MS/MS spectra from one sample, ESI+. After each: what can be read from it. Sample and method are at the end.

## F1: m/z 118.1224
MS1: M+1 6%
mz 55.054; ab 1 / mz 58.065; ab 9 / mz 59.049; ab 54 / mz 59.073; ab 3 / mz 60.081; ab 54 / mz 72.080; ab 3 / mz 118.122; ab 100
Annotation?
Ion formula C6H16NO+; adduct and structure open. (p = 1.00). Eluted at 4.4 min. Energy setting: 35.

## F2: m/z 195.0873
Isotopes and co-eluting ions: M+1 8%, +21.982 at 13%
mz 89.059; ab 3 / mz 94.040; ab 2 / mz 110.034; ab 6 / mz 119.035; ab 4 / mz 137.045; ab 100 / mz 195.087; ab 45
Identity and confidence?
Ion formula C8H11N4O2+; adduct and structure open. (p = 0.99). Eluted at 4.4 min. Energy setting: 35.

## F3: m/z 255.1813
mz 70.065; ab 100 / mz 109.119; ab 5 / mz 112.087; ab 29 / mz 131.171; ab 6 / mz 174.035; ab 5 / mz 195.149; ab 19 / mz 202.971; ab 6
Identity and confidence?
Peaks explained: 195.149 C11H19N2O+, 112.087 C5H10N3+, 70.065 C4H8N+. Ion formula C12H23N4O2+; adduct and structure open. (p = 0.96). Eluted at 4.5 min. Energy setting: 35.

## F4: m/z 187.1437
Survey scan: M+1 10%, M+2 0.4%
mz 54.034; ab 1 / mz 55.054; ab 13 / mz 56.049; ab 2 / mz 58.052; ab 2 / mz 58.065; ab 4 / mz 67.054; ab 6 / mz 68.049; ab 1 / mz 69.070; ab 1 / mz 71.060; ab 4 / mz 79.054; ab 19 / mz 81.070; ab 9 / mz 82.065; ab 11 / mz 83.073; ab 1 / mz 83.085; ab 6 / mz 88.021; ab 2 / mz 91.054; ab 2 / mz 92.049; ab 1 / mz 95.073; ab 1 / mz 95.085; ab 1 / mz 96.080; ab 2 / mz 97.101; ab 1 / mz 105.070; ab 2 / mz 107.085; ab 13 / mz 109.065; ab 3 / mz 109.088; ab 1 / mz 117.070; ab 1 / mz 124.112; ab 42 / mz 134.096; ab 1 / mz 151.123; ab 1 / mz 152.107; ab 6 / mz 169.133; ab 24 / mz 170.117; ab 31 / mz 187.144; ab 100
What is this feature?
Fragments: 170.117 C9H16NO2+, 124.112 C8H14N+. C9H19N2O2+; most likely C9H18N2O2 as [M+H]+. No structure assigned. (p = 0.94). Eluted at 4.6 min. Energy setting: 35.
Chance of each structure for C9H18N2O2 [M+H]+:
N=C(N)CCCCCCCC(=O)O (in silico): 0.12
8-amino-8-imino-2-methyloctanoic acid, CC(CCCCCC(=N)N)C(=O)O: 0.08
2-amino-8-iminononanoic acid, CC(=N)CCCCCC(N)C(=O)O: 0.06
7-amino-2-ethyl-7-iminoheptanoic acid, CCC(CCCCC(=N)N)C(=O)O: 0.04
6-amino-6-imino-2-propylhexanoic acid, CCCC(CCCC(=N)N)C(=O)O: 0.03
not listed: 0.67

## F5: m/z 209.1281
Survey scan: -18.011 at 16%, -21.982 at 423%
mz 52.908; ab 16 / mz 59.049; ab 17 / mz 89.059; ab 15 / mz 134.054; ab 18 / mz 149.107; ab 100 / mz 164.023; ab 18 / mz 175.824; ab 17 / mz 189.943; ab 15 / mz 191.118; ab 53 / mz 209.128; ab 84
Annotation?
Ion formula C11H17N2O2+; adduct and structure open. (p = 0.95). Eluted at 4.7 min. Energy setting: 35.

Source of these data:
Species: Homo sapiens
MS platform: Obitrap ID-X Tribrid
Clinical group: deceased body donor
Time: 872 days post-mortem
Method: HILIC, positive ESI, metabolomics
Material: tibial bone
Decomposition stage: Skeletonised
Data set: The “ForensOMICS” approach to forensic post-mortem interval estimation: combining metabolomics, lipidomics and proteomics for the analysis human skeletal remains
